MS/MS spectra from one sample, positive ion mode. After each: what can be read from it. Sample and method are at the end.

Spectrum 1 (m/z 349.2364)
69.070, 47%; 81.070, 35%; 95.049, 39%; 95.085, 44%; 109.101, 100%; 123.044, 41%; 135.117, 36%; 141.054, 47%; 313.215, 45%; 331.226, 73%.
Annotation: Composition C21H33O4+; not identified further. Confidence 1.00. Eluted at 360 s.
Assigned peaks: 331.226 = C21H31O3+ (H2O lost); 313.215 = C21H29O2+ (2 H2O lost); 141.054 = C7H9O3+; 135.117 = C10H15+; 123.044 = C7H7O2+; 109.101 = C8H13+; 95.085 = C7H11+; 95.049 = C6H7O+; 81.070 = C6H9+; 69.070 = C5H9+

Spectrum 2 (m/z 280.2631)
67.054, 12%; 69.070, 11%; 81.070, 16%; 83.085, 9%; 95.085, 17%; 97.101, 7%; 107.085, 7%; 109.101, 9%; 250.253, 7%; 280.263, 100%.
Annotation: Composition C18H34NO+; not identified further. Confidence 0.99. Eluted at 360 s.
Assigned peaks: 280.263 = C18H34NO+ precursor; 250.253 = C17H32N+ (CH2O lost); 109.101 = C8H13+ (C10H21NO lost); 107.085 = C8H11+ (C10H23NO lost); 97.101 = C7H13+ (C11H21NO lost); 95.085 = C7H11+ (C11H23NO lost); 83.085 = C6H11+ (C12H23NO lost); 81.070 = C6H9+ (C12H25NO lost); 69.070 = C5H9+; 67.054 = C5H7+

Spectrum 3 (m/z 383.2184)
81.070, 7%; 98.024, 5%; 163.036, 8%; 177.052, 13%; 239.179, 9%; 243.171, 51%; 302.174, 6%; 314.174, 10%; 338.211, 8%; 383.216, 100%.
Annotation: Likely formula C22H32O4 ([M+Na]+, ion C22H32NaO4+). Confidence 0.96. Eluted at 362 s.
Assigned peaks: 383.216 = C22H32NaO4+ precursor; 243.171 = C15H24NaO+ (C7H8O3 lost); 239.179 = C18H23+ (C4H9NaO4 lost); 177.052 = C8H10NaO3+; 163.036 = C7H8NaO3+; 81.070 = C6H9+

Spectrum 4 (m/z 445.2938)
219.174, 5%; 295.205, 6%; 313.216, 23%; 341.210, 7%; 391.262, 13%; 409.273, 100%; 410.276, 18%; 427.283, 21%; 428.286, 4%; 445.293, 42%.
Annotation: Composition C27H41O5+; not identified further. Confidence 1.00. Eluted at 362 s.
Assigned peaks: 445.293 = C27H41O5+ precursor; 427.283 = C27H39O4+ (H2O lost); 409.273 = C27H37O3+ (2 H2O lost); 391.262 = C27H35O2+ (3 H2O lost); 341.210 = C22H29O3+ (C5H12O2 lost); 313.216 = C21H29O2+ (C6H12O3 lost); 295.205 = C21H27O+ (C6H14O4 lost); 219.174 = C15H23O+

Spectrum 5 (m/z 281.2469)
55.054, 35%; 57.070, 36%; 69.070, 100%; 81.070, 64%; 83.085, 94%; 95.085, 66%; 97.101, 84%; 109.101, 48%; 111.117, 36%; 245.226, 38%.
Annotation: Composition C18H33O2+; not identified further. Confidence 1.00. Eluted at 364 s.
Assigned peaks: 245.226 = C18H29+ (2 H2O lost); 111.117 = C8H15+ (C10H18O2 lost); 109.101 = C8H13+ (C10H20O2 lost); 97.101 = C7H13+ (C11H20O2 lost); 95.085 = C7H11+ (C11H22O2 lost); 83.085 = C6H11+ (C12H22O2 lost); 81.070 = C6H9+; 69.070 = C5H9+; 57.070 = C4H9+; 55.054 = C4H7+

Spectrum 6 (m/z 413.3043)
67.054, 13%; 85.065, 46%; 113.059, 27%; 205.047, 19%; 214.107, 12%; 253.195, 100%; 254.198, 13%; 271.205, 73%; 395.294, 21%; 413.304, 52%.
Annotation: Composition C27H41O3+; not identified further. Confidence 1.00. Eluted at 364 s.
Assigned peaks: 413.304 = C27H41O3+ precursor; 395.294 = C27H39O2+ (H2O lost); 271.205 = C19H27O+ (C8H14O2 lost); 253.195 = C19H25+ (C8H16O3 lost); 113.059 = C6H9O2+; 85.065 = C5H9O+; 67.054 = C5H7+

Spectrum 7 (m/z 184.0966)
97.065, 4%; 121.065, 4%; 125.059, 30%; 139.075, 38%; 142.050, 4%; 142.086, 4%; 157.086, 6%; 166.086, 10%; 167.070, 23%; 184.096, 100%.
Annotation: Likely formula C9H13NO3 ([M+H]+, ion C9H14NO3+). Confidence 0.92. Eluted at 367 s.
Assigned peaks: 184.096 = C9H14NO3+ precursor; 167.070 = C9H11O3+ (NH3 lost); 166.086 = C9H12NO2+ (H2O lost); 157.086 = C8H13O3+ (HCN lost); 142.086 = C7H12NO2+ (C2H2O lost); 142.050 = C6H8NO3+ (C3H6 lost); 139.075 = C8H11O2+ (CH3NO lost); 125.059 = C7H9O2+ (C2H5NO lost); 121.065 = C8H9O+ (CH5NO2 lost); 97.065 = C6H9O+ (C3H5NO2 lost)
Possible structures for C9H13NO3 [M+H]+ (probability): 3-Aipta, CC(=O)C1=C(O)C(C(C)C)NC1=O, p=0.15; other, p=0.85

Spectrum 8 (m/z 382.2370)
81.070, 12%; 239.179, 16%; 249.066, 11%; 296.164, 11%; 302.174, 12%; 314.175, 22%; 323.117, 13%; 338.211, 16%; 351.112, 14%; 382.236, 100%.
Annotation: Composition C24H32NO3+; not identified further. Confidence 1.00. Eluted at 368 s.
Assigned peaks: 382.236 = C24H32NO3+ precursor; 338.211 = C22H28NO2+ (C2H4O lost); 314.175 = C19H24NO3+ (C5H8 lost); 302.174 = C18H24NO3+ (C6H8 lost); 296.164 = C19H22NO2+ (C5H10O lost); 239.179 = C18H23+ (C6H9NO3 lost); 81.070 = C6H9+
Possible structures for C24H33NO4 [M+H-H2O]+ (probability): Altersetin, CC=CC=CC1C=CC2CC(C)CCC2C1(C)C(O)=C1C(=O)NC(C(C)O)C1=O, p=0.30; other, p=0.70

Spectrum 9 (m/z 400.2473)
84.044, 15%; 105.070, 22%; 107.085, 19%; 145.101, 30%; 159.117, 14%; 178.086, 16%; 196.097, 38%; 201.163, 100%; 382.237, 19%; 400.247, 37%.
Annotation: Putatively Altersetin (C24H33NO4, [M+H]+): CC=CC=CC1C=CC2CC(C)CCC2C1(C)C(O)=C1C(=O)C(C(C)O)N=C1O The isomer CC=CC=CC1C=CC2CC(C)CCC2C1(C)C(=O)c1c(O)[nH]c(C(C)O)c1O fits about as well. (Organoheterocyclic compounds / Pyrrolines). Eluted at 369 s.
Assigned peaks: 400.247 = C24H34NO4+ precursor; 382.237 = C24H32NO3+ (H2O lost); 201.163 = C15H21+ (C9H13NO4 lost); 196.097 = C10H14NO3+; 178.086 = C10H12NO2+; 159.117 = C12H15+; 145.101 = C11H13+; 107.085 = C8H11+; 105.070 = C8H9+; 84.044 = C4H6NO+

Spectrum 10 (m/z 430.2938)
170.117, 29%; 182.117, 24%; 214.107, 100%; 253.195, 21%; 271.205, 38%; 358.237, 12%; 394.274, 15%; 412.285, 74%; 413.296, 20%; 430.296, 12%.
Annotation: Level 3: C26H39NO4 | [M+H]+ | Oc1c(C(=O)C2C3C(C)CC(C)CC3C=CC2C2(C)OC2C)c(O)c(C(C)CC)n1C or isomer. Eluted at 371 s.
Assigned peaks: 430.296 = C26H40NO4+ precursor; 412.285 = C26H38NO3+ (H2O lost); 394.274 = C26H36NO2+ (2 H2O lost); 358.237 = C22H32NO3+ (C4H8O lost); 214.107 = C10H16NO4+; 182.117 = C10H16NO2+; 170.117 = C9H16NO2+

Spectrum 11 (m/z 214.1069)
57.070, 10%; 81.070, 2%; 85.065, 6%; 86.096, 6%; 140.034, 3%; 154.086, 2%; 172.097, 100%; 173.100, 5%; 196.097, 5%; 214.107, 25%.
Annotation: Composition C10H16NO4+; not identified further. Possibly formed in the source. Confidence 1.00. Eluted at 371 s.
Assigned peaks: 214.107 = C10H16NO4+ precursor; 196.097 = C10H14NO3+ (H2O lost); 172.097 = C8H14NO3+ (C2H2O lost); 86.096 = C5H12N+ (C5H4O4 lost); 85.065 = C5H9O+ (C5H7NO3 lost); 57.070 = C4H9+ (C6H7NO4 lost)

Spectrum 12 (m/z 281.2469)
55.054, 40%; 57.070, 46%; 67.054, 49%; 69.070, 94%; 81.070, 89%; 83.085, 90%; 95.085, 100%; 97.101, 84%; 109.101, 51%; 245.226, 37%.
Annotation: Composition C18H33O2+; not identified further. Likely class: Fatty Acyls. Confidence 1.00. Eluted at 374 s.
Assigned peaks: 245.226 = C18H29+ (2 H2O lost); 109.101 = C8H13+ (C10H20O2 lost); 97.101 = C7H13+ (C11H20O2 lost); 95.085 = C7H11+ (C11H22O2 lost); 83.085 = C6H11+ (C12H22O2 lost); 81.070 = C6H9+; 69.070 = C5H9+; 67.054 = C5H7+; 57.070 = C4H9+; 55.054 = C4H7+

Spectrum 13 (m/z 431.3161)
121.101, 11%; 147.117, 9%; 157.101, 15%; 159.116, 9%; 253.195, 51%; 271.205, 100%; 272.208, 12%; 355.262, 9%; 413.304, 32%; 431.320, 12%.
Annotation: Likely formula C27H42O4 ([M+H]+, ion C27H43O4+). Likely class: Steroids and steroid derivatives. Confidence 0.99. Eluted at 375 s.
Assigned peaks: 431.320 = C27H43O4+ precursor; 413.304 = C27H41O3+ (H2O lost); 355.262 = C24H35O2+ (C3H8O2 lost); 271.205 = C19H27O+ (C8H16O3 lost); 253.195 = C19H25+ (C8H18O4 lost); 159.116 = C12H15+; 157.101 = C12H13+; 147.117 = C11H15+

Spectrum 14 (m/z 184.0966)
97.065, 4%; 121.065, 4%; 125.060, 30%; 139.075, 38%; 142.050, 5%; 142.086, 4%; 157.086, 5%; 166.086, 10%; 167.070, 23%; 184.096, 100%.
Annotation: Likely formula C9H13NO3 ([M+H]+, ion C9H14NO3+). Confidence 0.93. Eluted at 378 s.
Assigned peaks: 184.096 = C9H14NO3+ precursor; 167.070 = C9H11O3+ (NH3 lost); 166.086 = C9H12NO2+ (H2O lost); 157.086 = C8H13O3+ (HCN lost); 142.086 = C7H12NO2+ (C2H2O lost); 142.050 = C6H8NO3+ (C3H6 lost); 139.075 = C8H11O2+ (CH3NO lost); 125.060 = C7H9O2+ (C2H5NO lost); 121.065 = C8H9O+ (CH5NO2 lost); 97.065 = C6H9O+ (C3H5NO2 lost)
Possible structures for C9H13NO3 [M+H]+ (probability): 3-Aipta, CC(=O)C1=C(O)C(C(C)C)NC1=O, p=0.15; other, p=0.85

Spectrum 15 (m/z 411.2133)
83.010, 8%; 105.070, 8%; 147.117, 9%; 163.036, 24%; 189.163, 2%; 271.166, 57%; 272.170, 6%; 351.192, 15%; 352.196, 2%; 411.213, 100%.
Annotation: Likely formula C23H32O5 ([M+Na]+, ion C23H32NaO5+). Confidence 0.93. Eluted at 378 s.
Assigned peaks: 411.213 = C23H32NaO5+ precursor; 351.192 = C21H28NaO3+ (C2H4O2 lost); 271.166 = C16H24NaO2+ (C7H8O3 lost); 163.036 = C7H8NaO3+; 147.117 = C11H15+; 105.070 = C8H9+; 83.010 = C2H4NaO2+
Possible structures for C23H32O5 [M+Na]+ (probability): Tricycloalternarene b, CC(=O)OCC(C)=CCCC(C)C1=CCC2(C)OC3=C(CC12)C(=O)C(O)CC3, p=0.11; other, p=0.89

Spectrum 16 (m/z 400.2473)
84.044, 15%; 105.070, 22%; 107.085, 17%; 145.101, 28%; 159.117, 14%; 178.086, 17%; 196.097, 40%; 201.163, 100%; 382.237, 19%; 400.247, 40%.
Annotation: Formula C24H33NO4, ion [M+H]+. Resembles Altersetin (CC=CC=CC1C=CC2CC(C)CCC2C1(C)C(O)=C1C(=O)C(C(C)O)N=C1O) but not peak for peak; possibly an isomer. Ambiguous: CC=CC=CC1C=CC2CC(C)CCC2C1(C)C(=O)c1c(O)[nH]c(C(C)O)c1O fits too. Eluted at 379 s.
Assigned peaks: 400.247 = C24H34NO4+ precursor; 382.237 = C24H32NO3+ (H2O lost); 201.163 = C15H21+ (C9H13NO4 lost); 196.097 = C10H14NO3+; 178.086 = C10H12NO2+; 159.117 = C12H15+; 145.101 = C11H13+; 107.085 = C8H11+; 105.070 = C8H9+; 84.044 = C4H6NO+

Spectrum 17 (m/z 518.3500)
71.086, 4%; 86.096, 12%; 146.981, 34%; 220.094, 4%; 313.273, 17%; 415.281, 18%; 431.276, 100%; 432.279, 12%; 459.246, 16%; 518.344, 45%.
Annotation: Not annotated. Eluted at 382 s.

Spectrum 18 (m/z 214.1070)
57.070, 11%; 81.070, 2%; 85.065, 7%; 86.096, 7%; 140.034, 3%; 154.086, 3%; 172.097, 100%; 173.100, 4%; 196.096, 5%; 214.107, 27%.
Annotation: Composition C10H16NO4+; not identified further. Confidence 1.00. Eluted at 383 s.
Assigned peaks: 214.107 = C10H16NO4+ precursor; 196.096 = C10H14NO3+ (H2O lost); 172.097 = C8H14NO3+ (C2H2O lost); 86.096 = C5H12N+ (C5H4O4 lost); 85.065 = C5H9O+ (C5H7NO3 lost); 57.070 = C4H9+ (C6H7NO4 lost)

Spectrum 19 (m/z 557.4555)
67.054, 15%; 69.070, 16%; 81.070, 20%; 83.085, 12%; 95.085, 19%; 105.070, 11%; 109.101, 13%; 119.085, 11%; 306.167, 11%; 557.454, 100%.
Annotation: Composition C36H61O4+; not identified further. Likely class: Fatty Acyls. Confidence 1.00. Eluted at 386 s.
Assigned peaks: 557.454 = C36H61O4+ precursor; 119.085 = C9H11+; 109.101 = C8H13+; 105.070 = C8H9+; 95.085 = C7H11+; 83.085 = C6H11+; 81.070 = C6H9+; 69.070 = C5H9+; 67.054 = C5H7+

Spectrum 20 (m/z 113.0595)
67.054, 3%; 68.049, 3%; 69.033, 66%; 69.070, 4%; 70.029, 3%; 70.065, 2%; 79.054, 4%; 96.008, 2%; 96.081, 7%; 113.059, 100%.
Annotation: Composition C6H9O2+; not identified further. Possibly formed in the source. Confidence 1.00. Eluted at 386 s.
Assigned peaks: 113.059 = C6H9O2+ precursor; 69.070 = C5H9+ (CO2 lost); 69.033 = C4H5O+ (C2H4O lost)

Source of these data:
Source: Alternaria
Instrument: Q Exactive
Method: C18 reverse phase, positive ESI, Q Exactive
Material: fungal culture extract
Extract: ethyl acetate
Time: 3 weeks
Project: Chemical and Genetic Fungal Diversity
